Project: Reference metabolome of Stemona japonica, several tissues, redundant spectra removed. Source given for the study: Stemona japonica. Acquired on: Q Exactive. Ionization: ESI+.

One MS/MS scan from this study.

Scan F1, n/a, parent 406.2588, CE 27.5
81.0705 30 C6H9+
93.0704 43 C7H9+
95.0861 20
99.0445 25 C5H7O2+
122.0966 20
127.0392 49 C6H7O3+
136.1121 137 C9H14N+
150.1277 27 C10H16N+
162.1281 23 C11H16N+
234.1488 24 C14H20NO2+
236.1643 37 C14H22NO2+
262.1802 504 C16H24NO2+
263.1841 31
264.1964 19
332.2229 19
374.2333 42 C22H32NO4+ (CH4O lost)
388.2486 44 C23H34NO4+ (H2O lost)
406.2592 999 C23H36NO5+ precursor
-> Ion C23H36NO5+, likely [M+H]+ of C23H35NO5; structure open. (p = 0.95)
